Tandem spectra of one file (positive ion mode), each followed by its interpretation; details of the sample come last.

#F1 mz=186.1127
70.065; 33% C4H8N+
71.049; 41% C4H7O+
72.081; 9% C4H10N+
84.045; 4%
86.097; 26% C5H12N+
89.060; 3%
98.060; 6% C5H8NO+ loss of C4H8O2
98.096; 9% C6H12N+ loss of C3H4O3
112.112; 33% C7H14N+ loss of C2H2O3
138.055; 7% C7H8NO2+ loss of C2H8O
140.107; 100% C8H14NO+ loss of CH2O2
141.110; 6%
144.065; 6% C6H10NO3+ loss of C3H6
186.113; 20% precursor
Composition C9H16NO3+; not identified further. Estimated probability 0.98. RT 131 s.

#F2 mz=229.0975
70.066; 19% C4H8N+
72.081; 2%
86.096; 16%
116.071; 13%
182.097; 7%
183.092; 100% C12H11N2+ loss of CH2O2
184.095; 7%
188.070; 3%
201.124; 3%
210.112; 4%
211.087; 2%
211.126; 2%
220.029; 2%
229.097; 97% precursor
Ion formula probably C13H13N2O2+. Estimated probability 0.76. RT 137 s.
Ranked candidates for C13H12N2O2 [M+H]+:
CC1=NC(C(=O)O)Cc2c1[nH]c1ccccc21: 0.32
not listed: 0.68

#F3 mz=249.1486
95.085; 21% C7H11+
105.070; 19% C8H9+
107.086; 35% C8H11+
119.086; 24% C9H11+
145.101; 30% C11H13+
150.128; 24%
161.133; 28% C12H17+ loss of C3H4O3
163.112; 27% C11H15O+ loss of C4H6O2
185.133; 33% C14H17+ loss of CH2O2 + H2O
189.127; 97% C13H17O+ loss of C2H4O2
203.143; 62% C14H19O+ loss of CH2O2
221.154; 26% C14H21O2+ loss of CO
231.138; 96% C15H19O2+ loss of H2O
249.148; 100% precursor
Composition C15H21O3+; not identified further. Estimated probability 1.00. RT 177 s.

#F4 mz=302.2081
58.066; 7% C3H8N+
70.066; 30% C4H8N+
72.081; 86% C4H10N+
84.045; 7% C4H6NO+
84.081; 35% C5H10N+
86.097; 29% C5H12N+
97.060; 7%
105.070; 10% C8H9+
110.071; 9% C5H8N3+
139.123; 11% C8H15N2+
143.118; 100% C7H15N2O+
144.102; 11% C7H14NO2+
171.113; 28% C8H15N2O2+
196.223; 7%
Ion C14H28N3O4+, likely [M+H]+ of C14H27N3O4; structure open. Estimated probability 0.95. RT 128 s.
Ranked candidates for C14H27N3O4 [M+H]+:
Ala-Val-Ile, CCC(C)C(NC(=O)C(NC(=O)C(C)N)C(C)C)C(=O)O: 0.17
Ala-Val-Leu, CC(C)CC(NC(=O)C(NC(=O)C(C)N)C(C)C)C(=O)O: 0.12
not listed: 0.71

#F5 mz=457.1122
70.065; 38% C4H8N+
81.034; 48% C5H5O+
84.081; 31% C5H10N+
86.097; 43%
99.044; 25% C5H7O2+
116.071; 13% C5H10NO2+
117.055; 30% C5H9O3+
129.102; 25%
243.087; 96%
341.124; 22%
359.135; 81% C17H19N4O5+ loss of H3PO4
396.093; 12%
439.102; 100% C17H20N4O8P+ loss of H2O
457.111; 28% precursor
Level 3: C17H21N4O9P | [M+H]+ | flavin mononucleotide or isomer | Cc1cc2nc3c(=O)[nH]c(=O)nc-3n(CC(O)C(O)C(O)COP(=O)(O)O)c2cc1C. Class: Flavin nucleotides. RT 132 s.

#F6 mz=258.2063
70.065; 3% C4H8N+
81.070; 3% C6H9+
84.081; 3% C5H10N+
86.096; 2% C5H12N+
87.044; 2% C4H7O2+
95.085; 2% C7H11+
98.096; 1%
222.185; 10% C14H24NO+ loss of 2 H2O
226.155; 4%
240.172; 3%
240.196; 45% C14H26NO2+ loss of H2O
241.134; 1%
241.199; 3%
258.206; 100% precursor
Composition C14H28NO3+; not identified further. Estimated probability 1.00. RT 160 s.

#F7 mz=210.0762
80.050; 100% C5H6N+
85.029; 36% C4H5O2+
105.057; 4%
106.065; 4%
118.065; 92% C8H8N+ loss of C2H4O4
119.069; 4%
131.034; 3%
134.060; 13% C8H8NO+ loss of C2H4O3
136.076; 8% C8H10NO+ loss of C2H2O3
146.060; 5% C9H8NO+ loss of CH2O2 + H2O
164.071; 61% C9H10NO2+ loss of CH2O2
180.065; 30% C9H10NO3+ loss of CH2O
192.065; 19% C10H10NO3+ loss of H2O
210.076; 38% precursor
Composition C10H12NO4+; not identified further. Estimated probability 1.00. RT 157 s.

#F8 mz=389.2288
69.034; 7% C4H5O+
70.065; 16% C4H8N+
84.081; 14% C5H10N+
86.097; 100% C5H12N+
96.044; 18% C5H6NO+
164.107; 38% C10H14NO+
196.133; 17% C11H18NO2+
210.113; 20% C11H16NO3+
212.128; 26% C11H18NO3+
230.139; 42% C11H20NO4+
245.186; 14% C12H25N2O3+
323.196; 55% C17H27N2O4+ loss of CH6O3
353.205; 30%
371.219; 23% C18H31N2O6+ loss of H2O
Composition C18H33N2O7+; not identified further. Likely class: Carboxylic acids and derivatives. Estimated probability 0.94. RT 180 s.

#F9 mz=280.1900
55.055; 6% C4H7+
70.066; 5% C4H8N+
83.049; 2% C5H7O+
84.081; 6% C5H10N+
86.097; 3% C5H12N+
95.086; 2% C7H11+
101.060; 8% C5H9O2+
120.081; 4% C8H10N+
136.112; 2% C9H14N+
150.129; 2%
180.138; 37% C11H18NO+
234.112; 5%
239.905; 1%
280.191; 100% precursor
Composition C16H26NO3+; not identified further. Estimated probability 0.99. RT 159 s.

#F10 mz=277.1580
61.011; 5% C2H5S+
70.065; 51% C4H8N+
84.044; 3%
84.081; 2% C5H10N+
86.097; 5% C5H12N+
90.055; 1%
118.068; 100% C5H12NS+
119.072; 2%
120.081; 8% C8H10N+
126.055; 2%
138.055; 2%
230.138; 2%
231.112; 4%
277.156; 14% precursor
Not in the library, but it fragments like Met-Leu (CSCCC(N)C(=O)NC(CC(C)C)C(=O)O) offset by +14.0157 = +CH2. Likely C12H24N2O3S, observed as [M+H]+. Likely change: one more CH2 (methylated form or homolog). The formula is firmer than the structure. RT 125 s.

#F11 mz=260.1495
57.070; 14% C4H9+
74.024; 55% C2H4NO2+
84.081; 11% C5H10N+
86.097; 19% C5H12N+
120.081; 12% C8H10N+
123.117; 27% C9H15+
125.096; 14% C8H13O+
133.101; 17% C10H13+
187.133; 40% C10H19O3+ loss of C2H3NO2
189.112; 13% C9H17O4+ loss of C3H5NO
196.133; 100% C11H18NO2+ loss of CH2O2 + H2O
214.086; 31%
214.144; 81% C11H20NO3+ loss of CH2O2
260.149; 25% precursor
Ion C12H22NO5+, likely [M+H]+ of C12H21NO5; structure open. Estimated probability 0.95. RT 131 s.

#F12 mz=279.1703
84.081; 3%
86.097; 70% C5H12N+
87.100; 2%
120.081; 100% C8H10N+
121.085; 3%
132.102; 2%
136.061; 3%
166.086; 6% C9H12NO2+
233.165; 2%
260.212; 1%
279.169; 10% precursor
Composition C15H23N2O3+; not identified further. Likely class: Carboxylic acids and derivatives. Estimated probability 1.00. RT 162 s.

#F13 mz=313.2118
70.065; 2% C4H8N+
72.081; 1% C4H10N+
84.081; 3% C5H10N+
86.096; 3% C5H12N+
113.071; 1% C5H9N2O+
137.107; 3% C8H13N2+
151.123; 5% C9H15N2+
181.133; 7% C10H17N2O+
199.144; 2% C10H19N2O2+
240.101; 1%
251.175; 3% C14H23N2O2+ loss of C2H6O2
265.191; 8% C15H25N2O2+ loss of CH4O2
295.201; 11% C16H27N2O3+ loss of H2O
313.212; 100% precursor
Ion formula probably C16H29N2O4+. Estimated probability 0.86. RT 158 s.

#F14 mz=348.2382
67.054; 4% C5H7+
81.070; 6% C6H9+
84.081; 4% C5H10N+
93.070; 4% C7H9+
100.076; 7% C5H10NO+
101.060; 13% C5H9O2+
118.086; 11% C5H12NO2+
138.092; 3% C8H12NO+
174.113; 10% C8H16NO3+
195.137; 9%
312.216; 12% C17H30NO4+ loss of 2 H2O
330.227; 45% C17H32NO5+ loss of H2O
331.230; 4%
348.238; 100% precursor
Ion C17H34NO6+, likely [M+H]+ of C17H33NO6; structure open. Likely class: Fatty Acyls. Estimated probability 0.84. RT 161 s.

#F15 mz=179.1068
79.054; 2% C6H7+
91.054; 20% C7H7+ loss of C4H8O2
93.070; 2% C7H9+ loss of C4H6O2
105.070; 6% C8H9+ loss of C3H6O2
117.070; 5% C9H9+ loss of C2H6O2
119.086; 100% C9H11+ loss of C2H4O2
120.089; 4%
133.101; 31% C10H13+ loss of CH2O2
134.104; 1%
135.080; 2% C9H11O+ loss of C2H4O
137.096; 14% C9H13O+ loss of C2H2O
143.085; 2% C11H11+ loss of 2 H2O
161.096; 13% C11H13O+ loss of H2O
179.106; 20% precursor
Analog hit: 3-hydroxy-4,6-nonadienoic acid | CCC=CC=CC(O)CC(=O)O | [M+H-H2O]+ | delta +26.0157 | +C2H2. That gives C11H15O2+. Most simply C2H2 more (two carbons and a double bond), position undetermined. The formula is firmer than the structure. RT 163 s.

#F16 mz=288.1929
70.065; 24% C4H8N+
72.081; 37% C4H10N+
84.045; 10% C4H6NO+
84.081; 10% C5H10N+
86.097; 37% C5H12N+
105.070; 36% C8H9+
112.075; 19% C6H10NO+
129.102; 100% C6H13N2O+
130.122; 29% C7H16NO+
140.071; 8% C7H10NO2+
156.080; 11% C11H10N+
157.097; 13% C7H13N2O2+
158.118; 7% C8H16NO2+
229.097; 9%
Ion C13H26N3O4+, likely [M+H]+ of C13H25N3O4; structure open. Estimated probability 0.95. RT 129 s.

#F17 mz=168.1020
55.055; 20% C4H7+
72.045; 8% C3H6NO+ loss of C6H8O
82.065; 69% C5H8N+ loss of C4H6O2
84.960; 12%
87.044; 12% C4H7O2+ loss of C5H7N
108.044; 18% C6H6NO+ loss of C3H8O
108.081; 17% C7H10N+ loss of C2H4O2
113.047; 25%
122.096; 15% C8H12N+ loss of CH2O2
125.084; 7%
126.055; 56% C6H8NO2+ loss of C3H6
126.091; 52% C7H12NO+ loss of C2H2O
150.091; 22% C9H12NO+ loss of H2O
168.102; 100% precursor
Composition C9H14NO2+; not identified further. Estimated probability 0.92. RT 158 s.

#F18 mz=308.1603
70.065; 16% C4H8N+
72.081; 12% C4H10N+
81.034; 6% C5H5O+
81.070; 8% C6H9+
84.081; 15% C5H10N+
86.097; 7% C5H12N+
136.062; 8%
148.050; 55% C7H6N3O+
162.055; 17% C9H8NO2+
174.066; 7% C9H8N3O+
272.139; 76% C15H18N3O2+ loss of 2 H2O
289.180; 16%
290.150; 100% C15H20N3O3+ loss of H2O
290.181; 18%
Ion C15H22N3O4+, likely [M+H]+ of C15H21N3O4; structure open. Estimated probability 0.79. RT 171 s.

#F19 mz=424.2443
70.065; 10% C4H8N+
72.081; 4%
84.081; 7% C5H10N+
86.096; 13% C5H12N+
100.076; 28% C5H10NO+
118.086; 100% C5H12NO2+
120.081; 2%
128.070; 11% C6H10NO2+
145.098; 6% C6H13N2O2+
231.170; 50% C11H23N2O3+
232.173; 2%
241.155; 3%
259.165; 13% C12H23N2O4+
279.171; 2%
Ion C21H34N3O6+, likely [M+H]+ of C21H33N3O6; structure open. Likely class: Carboxylic acids and derivatives. Estimated probability 0.98. RT 172 s.

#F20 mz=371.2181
69.070; 8% C5H9+
70.066; 24% C4H8N+
72.081; 8% C4H10N+
84.081; 27% C5H10N+
86.097; 45% C5H12N+
96.044; 31% C5H6NO+
164.107; 65% C10H14NO+
194.118; 8% C11H16NO2+
196.134; 21% C11H18NO2+
210.113; 24% C11H16NO3+
212.129; 18% C11H18NO3+
323.196; 74% C17H27N2O4+ loss of CH4O2
353.207; 24% C18H29N2O5+ loss of H2O
371.217; 100% precursor
Ion formula probably C18H31N2O6+. Estimated probability 0.59. RT 132 s.

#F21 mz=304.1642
55.055; 8% C4H7+
72.081; 93% C4H10N+ valine immonium
84.081; 4% C5H10N+
86.097; 4% C5H12N+
101.060; 7%
118.050; 6%
144.081; 6% C10H10N+
146.059; 11% C9H8NO+
159.092; 10% C10H11N2+ tryptophan immonium
170.059; 3% C11H8NO+
188.071; 100% C11H10NO2+ (piece *C(Cc1c[nH]c2ccccc12)C(=O)O)
189.074; 7%
205.097; 60% C11H13N2O2+ (piece *NC(Cc1c[nH]c2ccccc12)C(=O)O)
244.155; 7%
Val-trp, C16H21N3O3, [M+H]+, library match (level 2). SMILES CC(C)C(N)C(=O)NC(Cc1c[nH]c2ccccc12)C(=O)O Regioisomers cannot be ruled out by MS2. (Organic acids and derivatives > Carboxylic acids and derivatives). RT 141 s.

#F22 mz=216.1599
70.065; 21% C4H8N+
72.081; 15% C4H10N+
84.045; 8% C4H6NO+
84.081; 9% C5H10N+
86.097; 9% C5H12N+
98.060; 11% C5H8NO+
135.117; 14% C10H15+ loss of CH7NO3
146.118; 9% C7H16NO2+ loss of C4H6O
152.144; 10% C10H18N+ loss of CH2O2 + H2O
162.128; 11% C11H16N+ loss of 3 H2O
180.138; 53% C11H18NO+ loss of 2 H2O
198.091; 9%
198.149; 100% C11H20NO2+ loss of H2O
216.160; 65% precursor
Ion C11H22NO3+, likely [M+H]+ of C11H21NO3; structure open. Estimated probability 0.88. RT 125 s.

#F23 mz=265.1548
55.055; 5% C4H7+
72.081; 100% C4H10N+
73.084; 3%
84.081; 1%
100.076; 8% C5H10NO+
107.049; 3%
118.086; 4%
120.081; 11% C8H10N+
122.071; 1%
166.086; 14% C9H12NO2+ loss of C5H9NO
247.133; 1%
Ion C14H21N2O3+, likely [M+H]+ of C14H20N2O3; structure open. Likely class: Carboxylic acids and derivatives. Estimated probability 0.99. RT 169 s.
Ranked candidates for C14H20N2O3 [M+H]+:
Valylphenylalanine, CC(C)C(N)C(=O)NC(Cc1ccccc1)C(=O)O: 0.39
not listed: 0.61

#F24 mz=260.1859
57.070; 20% C4H9+
84.081; 11% C5H10N+
85.065; 14% C5H9O+
98.060; 13% C5H8NO+
101.060; 18% C5H9O2+
102.092; 9% C5H12NO+
112.076; 12% C6H10NO+
131.070; 9% C6H11O3+
142.123; 12% C8H16NO+
146.045; 14% C5H8NO4+
158.081; 54% C7H12NO3+
176.091; 11% C7H14NO4+ loss of C6H12
224.165; 15% C13H22NO2+ loss of 2 H2O
260.186; 100% precursor
Ion formula probably C13H26NO4+. Estimated probability 0.80. RT 135 s.

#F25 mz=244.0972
70.065; 23% C4H8N+
84.081; 7%
86.096; 31%
88.076; 5%
96.044; 71% C5H6NO+
97.028; 8% C5H5O2+
103.054; 41% C8H7+
107.049; 28% C7H7O+
130.049; 5% C5H8NO3+
131.049; 57% C9H7O+
149.059; 7% C9H9O2+ loss of C5H5NO
198.112; 7%
226.143; 8%
244.097; 100% precursor
Composition C14H14NO3+; not identified further. Estimated probability 0.94. RT 133 s.
Ranked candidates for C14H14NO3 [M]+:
2-(3-hydroxypyridin-1-ium-1-yl)-3-phenylpropanoate, O=C(O)C(Cc1ccccc1)[n+]1cccc(O)c1: 0.30
not listed: 0.70

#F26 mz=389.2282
70.065; 30% C4H8N+
81.034; 15% C5H5O+
84.081; 21% C5H10N+
86.097; 97% C5H12N+
164.107; 46% C10H14NO+
196.133; 18% C11H18NO2+
210.112; 21% C11H16NO3+
212.128; 17% C11H18NO3+
230.139; 24% C11H20NO4+
323.197; 100% C17H27N2O4+ loss of CH6O3
353.209; 23% C18H29N2O5+ loss of 2 H2O
371.179; 21%
371.220; 18%
389.233; 15% precursor
Composition C18H33N2O7+; not identified further. Likely class: Carboxylic acids and derivatives. Estimated probability 0.94. RT 142 s.

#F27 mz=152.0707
79.054; 3%
80.050; 100% C5H6N+ loss of C3H4O2
81.053; 3%
96.081; 2%
106.065; 53% C7H8N+ loss of CH2O2
107.049; 4%
107.068; 2%
107.085; 2%
111.968; 1%
122.060; 2%
124.076; 15% C7H10NO+ loss of CO
152.071; 27% precursor
Composition C8H10NO2+; not identified further. Estimated probability 1.00. RT 174 s.
Ranked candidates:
1-(2-hydroxyethyl)-5-(hydroxymethyl)pyrrole-2-carbaldehyde, O=Cc1ccc(CO)n1CCO as [M+H-H2O]+: 0.33
Microindolinone A, O=C1c2cc[nH]c2CCC1O as [M+H]+: 0.03
not listed: 0.64

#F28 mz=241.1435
67.055; 7% C5H7+
81.070; 11% C6H9+
107.049; 100% C7H7O+
111.044; 7% C6H7O2+
121.065; 24% C8H9O+
131.049; 9% C9H7O+
145.102; 10% C11H13+ loss of C2H8O4
159.117; 20% C12H15+ loss of CH6O4
169.101; 12% C13H13+ loss of H8O4
177.127; 16% C12H17O+ loss of CH2O2 + H2O
187.112; 23% C13H15O+ loss of 3 H2O
205.122; 30% C13H17O2+ loss of 2 H2O
223.134; 9%
241.141; 21% precursor
Ion C13H21O4+, likely [M+H]+ of C13H20O4; structure open. Estimated probability 0.78. RT 178 s.

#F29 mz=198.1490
72.081; 8% C4H10N+
74.097; 29% C4H12N+
81.070; 8% C6H9+
84.045; 14% C4H6NO+
84.081; 14% C5H10N+
86.096; 51% C5H12N+
98.060; 14% C5H8NO+
106.065; 9% C7H8N+ loss of C4H12O2
152.071; 32%
165.102; 9%
174.985; 14%
179.120; 12%
180.139; 31% C11H18NO+ loss of H2O
198.149; 100% precursor
Composition C11H20NO2+; not identified further. Estimated probability 0.95. RT 126 s.

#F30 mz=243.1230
67.055; 20% C5H7+
91.054; 19% C7H7+
95.049; 16% C6H7O+
97.028; 14% C5H5O2+
105.070; 15% C8H9+
107.049; 18% C7H7O+
119.086; 18% C9H11+
130.050; 16%
133.101; 34% C10H13+
151.112; 14% C10H15O+ loss of C2H4O4
161.096; 40% C11H13O+ loss of CH6O4
179.107; 26% C11H15O2+ loss of CH2O2 + H2O
189.091; 16% C12H13O2+ loss of 3 H2O
243.123; 100% precursor
Formula only (level 4): C12H18O5, [M+H]+. RT 145 s.

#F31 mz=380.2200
70.065; 4%
74.060; 9% C3H8NO+
84.081; 5% C5H10N+
86.097; 20% C5H12N+
101.071; 18% C4H9N2O+
120.044; 12% C7H6NO+
120.081; 6% C8H10N+
142.123; 6% C8H16NO+
143.118; 6% C7H15N2O+
166.086; 4% C9H12NO2+
187.144; 100% C9H19N2O2+
188.147; 5%
215.139; 13% C10H19N2O3+
362.197; 3%
Ion C19H30N3O5+, likely [M+H]+ of C19H29N3O5; structure open. Likely class: Polypeptides. Estimated probability 1.00. RT 171 s.
Ranked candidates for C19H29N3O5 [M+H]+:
Thr-Ile-Phe, CCC(C)C(NC(=O)C(N)C(C)O)C(=O)NC(Cc1ccccc1)C(=O)O: 0.44
Thr-Leu-Phe, CC(C)CC(NC(=O)C(N)C(C)O)C(=O)NC(Cc1ccccc1)C(=O)O: 0.07
not listed: 0.49

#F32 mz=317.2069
70.065; 8% C4H8N+
84.081; 100% C5H10N+
86.024; 14% C3H4NO2+
86.096; 9% C5H12N+
105.070; 5% C8H9+
125.096; 9% C8H13O+
129.102; 66% C6H13N2O+
130.086; 32% C6H12NO2+
132.029; 26% C4H6NO4+
147.113; 20% C6H15N2O2+
254.176; 5% C14H24NO3+ loss of CH5NO2
281.187; 19% C15H25N2O3+ loss of 2 H2O
300.123; 11%
317.208; 57% precursor
Ion C15H29N2O5+, likely [M+H]+ of C15H28N2O5; structure open. Likely class: Carboxylic acids and derivatives. Estimated probability 0.97. RT 133 s.
Ranked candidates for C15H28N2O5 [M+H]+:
9-[[(1S)-5-amino-1-carboxypentyl]amino]-9-oxononanoic acid, NCCCCC(NC(=O)CCCCCCCC(=O)O)C(=O)O (in silico): 0.17
9-[[(5S)-5-amino-5-carboxypentyl]amino]-9-oxononanoic acid, NC(CCCCNC(=O)CCCCCCCC(=O)O)C(=O)O: 0.11
not listed: 0.72

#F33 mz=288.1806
70.065; 5% C4H8N+
81.034; 3%
84.081; 11% C5H10N+
86.097; 12% C5H12N+
93.070; 3%
101.060; 9% C5H9O2+
126.091; 4%
128.071; 100% C6H10NO2+
150.091; 3%
156.066; 47% C7H10NO3+
174.076; 54% C7H12NO4+
241.195; 10%
242.174; 3%
288.179; 13% precursor
Ion C14H26NO5+, likely [M+H]+ of C14H25NO5; structure open. Likely class: Carboxylic acids and derivatives. Estimated probability 0.88. RT 165 s.

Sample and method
Sample origin: Mus musculus
Acquired on: Q Exactive
Sample metadata: method: C18 reverse phase, positive mode, Q Exactive; material: stool; treatment: MV; strain: C57BL/6N; latitude and longitude as deposited: 42.06 N, 87.67 W; extract: methanol-water (1:1); sleep: sleep deprivation; time: necropsy
Title: ONR Primary - Stool
